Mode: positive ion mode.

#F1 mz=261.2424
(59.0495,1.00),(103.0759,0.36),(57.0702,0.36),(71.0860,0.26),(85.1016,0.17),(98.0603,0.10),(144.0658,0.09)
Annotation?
Ion C15H33O3+, likely [M+H]+ of C15H32O3; structure open. Class: Organooxygen compounds. Eluted at 4.4 min. Energy setting: 35.
Candidates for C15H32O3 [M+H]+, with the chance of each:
- 45% 1-[2-(2-methoxyethoxy)ethoxy]decane, CCCCCCCCCCOCCOCCOC
- 55% not listed
Peak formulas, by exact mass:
- 57.0702: C4H9+
- 59.0495: C3H7O+
- 71.0860: C5H11+ (loss of C10H22O3)
- 85.1016: C6H13+ (loss of C9H20O3)
- 103.0759: C5H11O2+ (loss of C10H22O)

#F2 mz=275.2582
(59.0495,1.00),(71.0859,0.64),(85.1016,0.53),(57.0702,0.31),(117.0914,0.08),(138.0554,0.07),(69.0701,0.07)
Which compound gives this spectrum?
Ion C16H35O3+, likely [M+H]+ of C16H34O3; structure open. Eluted at 4.4 min. Energy setting: 35.
Candidates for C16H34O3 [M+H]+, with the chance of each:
- 11% 1-(1-decoxypropan-2-yloxy)propan-2-ol, CCCCCCCCCCOCC(C)OCC(C)O
- 8% CC(C)CCCC(C)CCOCC(C)OCC(C)O (in silico)
- 81% not listed
Peak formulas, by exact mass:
- 57.0702: C4H9+
- 59.0495: C3H7O+
- 69.0701: C5H9+
- 71.0859: C5H11+
- 85.1016: C6H13+ (loss of C10H22O3)
- 117.0914: C6H13O2+ (loss of C10H22O)

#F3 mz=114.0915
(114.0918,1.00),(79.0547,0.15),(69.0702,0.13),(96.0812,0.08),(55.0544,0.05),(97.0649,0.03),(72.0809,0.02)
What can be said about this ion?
Composition C6H12NO+; not identified further. Eluted at 4.5 min. Energy setting: 35.
Peak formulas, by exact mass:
- 55.0544: C4H7+ (loss of C2H5NO)
- 69.0702: C5H9+ (loss of CH3NO)
- 72.0809: C4H10N+ (loss of C2H2O)
- 79.0547: C6H7+ (loss of H2O + NH3)
- 96.0812: C6H10N+ (loss of H2O)
- 97.0649: C6H9O+ (loss of NH3)
- 114.0918: C6H12NO+ (precursor)

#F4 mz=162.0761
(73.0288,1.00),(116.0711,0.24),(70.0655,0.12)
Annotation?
Composition C6H12NO4+; not identified further. Eluted at 4.5 min. Energy setting: 35.
Peak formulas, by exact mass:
- 70.0655: C4H8N+ (loss of C2H4O4)
- 73.0288: C3H5O2+ (loss of C3H7NO2)
- 116.0711: C5H10NO2+ (loss of CH2O2)

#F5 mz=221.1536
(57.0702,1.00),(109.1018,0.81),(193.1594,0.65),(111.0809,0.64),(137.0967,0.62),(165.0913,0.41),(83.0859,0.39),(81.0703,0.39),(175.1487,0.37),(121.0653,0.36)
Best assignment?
Composition C14H21O2+; not identified further. Eluted at 4.5 min. Energy setting: 35.
Peak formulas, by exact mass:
- 57.0702: C4H9+ (loss of C10H12O2)
- 81.0703: C6H9+ (loss of C8H12O2)
- 83.0859: C6H11+ (loss of C8H10O2)
- 109.1018: C8H13+ (loss of C6H8O2)
- 111.0809: C7H11O+ (loss of C7H10O)
- 121.0653: C8H9O+ (loss of C6H12O)
- 137.0967: C9H13O+ (loss of C5H8O)
- 165.0913: C10H13O2+ (loss of C4H8)
- 175.1487: C13H19+ (loss of CH2O2)
- 193.1594: C13H21O+ (loss of CO)

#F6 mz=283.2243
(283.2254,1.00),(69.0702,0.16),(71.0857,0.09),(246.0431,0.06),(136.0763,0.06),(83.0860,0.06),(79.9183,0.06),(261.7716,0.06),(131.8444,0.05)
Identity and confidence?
Ion C15H32NaO3+, likely [M+Na]+ of C15H32O3; structure open. Class: Organooxygen compounds. This ion alone may not settle the call. Eluted at 4.5 min. Energy setting: 35.
Peak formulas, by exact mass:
- 69.0702: C5H9+
- 71.0857: C5H11+
- 83.0860: C6H11+
- 283.2254: C15H32NaO3+ (precursor)

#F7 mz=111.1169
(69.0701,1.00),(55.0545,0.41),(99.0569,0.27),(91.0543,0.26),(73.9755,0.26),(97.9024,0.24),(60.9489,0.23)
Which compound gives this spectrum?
Composition C8H15+; not identified further. Eluted at 4.5 min. Energy setting: 35.
Peak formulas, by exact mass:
- 55.0545: C4H7+ (loss of C4H8)
- 69.0701: C5H9+ (loss of C3H6)

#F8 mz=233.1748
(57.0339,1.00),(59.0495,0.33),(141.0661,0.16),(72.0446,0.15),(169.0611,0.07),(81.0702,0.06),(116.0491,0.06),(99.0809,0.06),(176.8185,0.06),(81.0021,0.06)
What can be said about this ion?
Composition C12H25O4+; not identified further. Eluted at 4.5 min. Energy setting: 35.
Peak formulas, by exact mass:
- 57.0339: C3H5O+ (loss of C9H20O3)
- 59.0495: C3H7O+ (loss of C9H18O3)
- 81.0702: C6H9+ (loss of C6H16O4)
- 99.0809: C6H11O+ (loss of C6H14O3)

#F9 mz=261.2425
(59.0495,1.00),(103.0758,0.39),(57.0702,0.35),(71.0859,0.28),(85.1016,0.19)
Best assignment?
Ion C15H33O3+, likely [M+H]+ of C15H32O3; structure open. Class: Organooxygen compounds. Eluted at 4.5 min. Energy setting: 35.
Candidates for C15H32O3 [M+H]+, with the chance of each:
- 45% 1-[2-(2-methoxyethoxy)ethoxy]decane, CCCCCCCCCCOCCOCCOC
- 55% not listed
Peak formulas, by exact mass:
- 57.0702: C4H9+
- 59.0495: C3H7O+
- 71.0859: C5H11+ (loss of C10H22O3)
- 85.1016: C6H13+ (loss of C9H20O3)
- 103.0758: C5H11O2+ (loss of C10H22O)

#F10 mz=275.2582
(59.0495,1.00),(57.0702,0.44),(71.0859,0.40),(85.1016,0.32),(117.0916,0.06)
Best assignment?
Ion C16H35O3+, likely [M+H]+ of C16H34O3; structure open. Eluted at 4.5 min. Energy setting: 35.
Candidates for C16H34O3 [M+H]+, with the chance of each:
- 11% 1-(1-decoxypropan-2-yloxy)propan-2-ol, CCCCCCCCCCOCC(C)OCC(C)O
- 8% CC(C)CCCC(C)CCOCC(C)OCC(C)O (in silico)
- 81% not listed
Peak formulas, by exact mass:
- 57.0702: C4H9+
- 59.0495: C3H7O+
- 71.0859: C5H11+
- 85.1016: C6H13+ (loss of C10H22O3)
- 117.0916: C6H13O2+ (loss of C10H22O)

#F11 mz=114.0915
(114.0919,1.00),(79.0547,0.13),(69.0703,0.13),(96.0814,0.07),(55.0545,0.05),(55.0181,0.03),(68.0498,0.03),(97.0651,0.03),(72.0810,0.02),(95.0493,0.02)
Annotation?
Composition C6H12NO+; not identified further. Eluted at 4.5 min. Energy setting: 35.
Peak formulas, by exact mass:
- 55.0181: C3H3O+ (loss of C3H9N)
- 55.0545: C4H7+ (loss of C2H5NO)
- 68.0498: C4H6N+ (loss of C2H6O)
- 69.0703: C5H9+ (loss of CH3NO)
- 72.0810: C4H10N+ (loss of C2H2O)
- 79.0547: C6H7+ (loss of H2O + NH3)
- 96.0814: C6H10N+ (loss of H2O)
- 97.0651: C6H9O+ (loss of NH3)
- 114.0919: C6H12NO+ (precursor)

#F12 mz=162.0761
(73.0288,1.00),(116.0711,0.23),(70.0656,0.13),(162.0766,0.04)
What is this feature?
Composition C6H12NO4+; not identified further. Eluted at 4.5 min. Energy setting: 35.
Peak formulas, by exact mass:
- 70.0656: C4H8N+ (loss of C2H4O4)
- 73.0288: C3H5O2+ (loss of C3H7NO2)
- 116.0711: C5H10NO2+ (loss of CH2O2)
- 162.0766: C6H12NO4+ (precursor)

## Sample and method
Organism or sample type: Vibrio cholerae
Mass spectrometer: Thermo Fusion Orbitrap
Method: rp pos
Material: bacterial cells
Strain: N16961 background
This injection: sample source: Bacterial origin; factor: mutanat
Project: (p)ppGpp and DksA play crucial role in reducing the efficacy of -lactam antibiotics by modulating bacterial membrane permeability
